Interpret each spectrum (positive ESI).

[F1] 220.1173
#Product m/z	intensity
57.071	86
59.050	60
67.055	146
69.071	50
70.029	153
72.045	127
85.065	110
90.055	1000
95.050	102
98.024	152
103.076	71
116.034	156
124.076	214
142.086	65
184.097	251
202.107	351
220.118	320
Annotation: Likely formula C9H17NO5 ([M+H]+, ion C9H18NO5+). Elutes at 6.4 min.
Structure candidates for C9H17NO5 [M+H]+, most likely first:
  pantothenic acid, CC(C)(CO)C(O)C(=O)NCCC(=O)O 0.43
  none of these 0.57
Assigned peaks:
  57.071 C4H9+
  59.050 C3H7O+
  67.055 C5H7+
  69.071 C5H9+
  70.029 C3H4NO+
  72.045 C3H6NO+
  85.065 C5H9O+
  90.055 C3H8NO2+
  95.050 C6H7O+
  98.024 C4H4NO2+
  103.076 C5H11O2+
  116.034 C4H6NO3+
  124.076 C7H10NO+ (loss of C2H8O4)
  142.086 C7H12NO2+ (loss of C2H6O3)
  184.097 C9H14NO3+ (loss of 2 H2O)
  202.107 C9H16NO4+ (loss of H2O)
  220.118 C9H18NO5+ (precursor)

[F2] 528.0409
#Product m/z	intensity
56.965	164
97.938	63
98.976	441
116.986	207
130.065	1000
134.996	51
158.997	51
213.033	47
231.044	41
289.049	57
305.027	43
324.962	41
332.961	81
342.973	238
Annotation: No confident match or formula. Elutes at 7.7 min.

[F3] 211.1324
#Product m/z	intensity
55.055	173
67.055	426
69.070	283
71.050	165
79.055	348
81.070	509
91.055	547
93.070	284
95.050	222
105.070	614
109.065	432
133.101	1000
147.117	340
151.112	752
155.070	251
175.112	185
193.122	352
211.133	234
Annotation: Neutral formula C12H18O3 ([M+H]+); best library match Jasmonic acid, SMILES C(=CCC1C(=O)CCC1CC(=O)O)CC. Belongs to Lipids and lipid-like molecules / Fatty Acyls. Elutes at 9.6 min.
Assigned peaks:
  55.055 C4H7+ from *C=CCC
  67.055 C5H7+
  69.070 C5H9+ from *CC=CCC
  71.050 C4H7O+
  79.055 C6H7+
  81.070 C6H9+
  91.055 C7H7+
  93.070 C7H9+
  95.050 C6H7O+
  105.070 C8H9+
  109.065 C7H9O+
  133.101 C10H13+ (loss of C2H6O3)
  147.117 C11H15+ (loss of CH2O2 + H2O)
  151.112 C10H15O+ from *C1CCC(=O)C1CC=CCC
  155.070 C8H11O3+ from *CC1C(=O)CCC1CC(=O)O
  175.112 C12H15O+ (loss of 2 H2O)
  193.122 C12H17O2+ (loss of H2O)
  211.133 C12H19O3+ (precursor)

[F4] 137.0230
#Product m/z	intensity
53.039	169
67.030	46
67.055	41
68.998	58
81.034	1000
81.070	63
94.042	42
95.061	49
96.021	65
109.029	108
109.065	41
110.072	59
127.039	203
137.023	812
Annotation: Ion formula C7H5O3+; adduct and structure open. Possibly formed in the source. Elutes at 7.2 min.
Assigned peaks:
  53.039 C4H5+ (loss of C3O3)
  68.998 C3HO2+ (loss of C4H4O)
  81.034 C5H5O+ (loss of C2O2)
  109.029 C6H5O2+ (loss of CO)
  137.023 C7H5O3+ (precursor)

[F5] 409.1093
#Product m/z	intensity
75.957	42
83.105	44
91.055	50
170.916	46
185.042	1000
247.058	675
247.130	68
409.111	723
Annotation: Likely formula C17H22O10 ([M+Na]+, ion C17H22NaO10+). Elutes at 7.7 min.
Assigned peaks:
  91.055 C7H7+
  185.042 C6H10NaO5+
  409.111 C17H22NaO10+ (precursor)

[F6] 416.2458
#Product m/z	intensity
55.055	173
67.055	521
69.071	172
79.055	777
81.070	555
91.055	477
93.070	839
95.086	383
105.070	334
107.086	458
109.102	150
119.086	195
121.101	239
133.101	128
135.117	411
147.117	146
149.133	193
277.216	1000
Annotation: Ion formula C21H38NO5S+; adduct and structure open. Elutes at 10.3 min.
Assigned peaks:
  55.055 C4H7+
  67.055 C5H7+
  69.071 C5H9+
  79.055 C6H7+
  81.070 C6H9+
  91.055 C7H7+
  93.070 C7H9+
  95.086 C7H11+
  105.070 C8H9+
  107.086 C8H11+
  109.102 C8H13+
  119.086 C9H11+
  121.101 C9H13+
  133.101 C10H13+
  135.117 C10H15+
  147.117 C11H15+
  149.133 C11H17+
  277.216 C18H29O2+

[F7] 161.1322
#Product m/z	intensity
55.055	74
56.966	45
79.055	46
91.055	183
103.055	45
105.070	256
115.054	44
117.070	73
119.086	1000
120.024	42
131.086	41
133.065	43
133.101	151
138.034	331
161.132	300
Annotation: Ion formula C12H17+; adduct and structure open. Elutes at 7.8 min.
Assigned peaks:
  55.055 C4H7+
  79.055 C6H7+ (loss of C6H10)
  91.055 C7H7+ (loss of C5H10)
  103.055 C8H7+ (loss of C4H10)
  105.070 C8H9+ (loss of C4H8)
  117.070 C9H9+ (loss of C3H8)
  119.086 C9H11+ (loss of C3H6)
  131.086 C10H11+ (loss of C2H6)
  133.101 C10H13+ (loss of C2H4)
  161.132 C12H17+ (precursor)

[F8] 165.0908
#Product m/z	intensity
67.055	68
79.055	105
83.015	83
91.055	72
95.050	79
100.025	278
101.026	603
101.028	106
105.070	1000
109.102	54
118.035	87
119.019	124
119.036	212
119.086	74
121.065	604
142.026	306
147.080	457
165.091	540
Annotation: Ion formula C10H13O2+; adduct and structure open. Possibly formed in the source. Elutes at 8.1 min.
Assigned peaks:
  67.055 C5H7+ (loss of C5H6O2)
  79.055 C6H7+ (loss of C4H6O2)
  91.055 C7H7+ (loss of C3H6O2)
  95.050 C6H7O+ (loss of C4H6O)
  105.070 C8H9+ (loss of C2H4O2)
  109.102 C8H13+ (loss of C2O2)
  119.086 C9H11+ (loss of CH2O2)
  121.065 C8H9O+ (loss of C2H4O)
  147.080 C10H11O+ (loss of H2O)
  165.091 C10H13O2+ (precursor)

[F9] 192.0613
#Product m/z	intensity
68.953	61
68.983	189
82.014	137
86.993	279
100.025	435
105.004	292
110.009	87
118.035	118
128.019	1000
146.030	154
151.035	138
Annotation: Not annotated. Elutes at 11.0 min.

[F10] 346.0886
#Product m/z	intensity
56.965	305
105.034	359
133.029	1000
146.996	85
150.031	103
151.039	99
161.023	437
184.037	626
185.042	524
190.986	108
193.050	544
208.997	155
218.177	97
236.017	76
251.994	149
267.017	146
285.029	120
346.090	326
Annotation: Likely formula C15H17NO7 ([M+Na]+, ion C15H17NNaO7+). Elutes at 8.2 min.
Assigned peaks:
  105.034 C7H5O+
  133.029 C8H5O2+
  150.031 C9H5NNa+
  151.039 C8H7O3+
  161.023 C9H5O3+
  184.037 C9H7NNaO2+
  185.042 C6H10NaO5+
  193.050 C10H9O4+
  236.017 C8H7NNaO6+
  346.090 C15H17NNaO7+ (precursor)

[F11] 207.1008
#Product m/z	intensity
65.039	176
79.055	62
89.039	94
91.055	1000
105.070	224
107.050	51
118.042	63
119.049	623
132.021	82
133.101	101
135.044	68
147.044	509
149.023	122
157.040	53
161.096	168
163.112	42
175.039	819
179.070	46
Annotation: Ion formula C12H15O3+; adduct and structure open. Elutes at 10.4 min.
Assigned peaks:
  65.039 C5H5+
  79.055 C6H7+
  89.039 C7H5+
  91.055 C7H7+
  105.070 C8H9+
  107.050 C7H7O+
  119.049 C8H7O+ (loss of C4H8O2)
  133.101 C10H13+ (loss of C2H2O3)
  135.044 C8H7O2+ (loss of C4H8O)
  147.044 C9H7O2+ (loss of C3H8O)
  149.023 C8H5O3+ (loss of C4H10)
  161.096 C11H13O+ (loss of CH2O2)
  163.112 C11H15O+ (loss of CO2)
  179.070 C10H11O3+ (loss of C2H4)

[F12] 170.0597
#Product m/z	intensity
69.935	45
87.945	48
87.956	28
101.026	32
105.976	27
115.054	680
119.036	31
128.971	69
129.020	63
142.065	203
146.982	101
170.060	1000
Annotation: Ion formula C11H8NO+; adduct and structure open. Elutes at 7.1 min.
Structure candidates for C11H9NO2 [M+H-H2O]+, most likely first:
  Indoleacrylic acid, O=C(O)C=Cc1c[nH]c2ccccc12 0.30
  3-amino-2-naphthoic acid, Nc1cc2ccccc2cc1C(=O)O 0.05
  none of these 0.65
Assigned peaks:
  115.054 C9H7+ (loss of C2HNO)
  142.065 C10H8N+ (loss of CO)
  170.060 C11H8NO+ (precursor)

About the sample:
Sample origin: Arabidopsis thaliana
Mass spectrometer: Q Exactive
Material: leaves
Setting: ambient light
Genotype: sulfotransferase 2a mutant
Treatment: wounding
Time: 3 h after wounding
Extract: methanol-water (1:1)
Method: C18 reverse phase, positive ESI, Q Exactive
Data set: Athaliana WT mutant 0-6h positive mode
Repository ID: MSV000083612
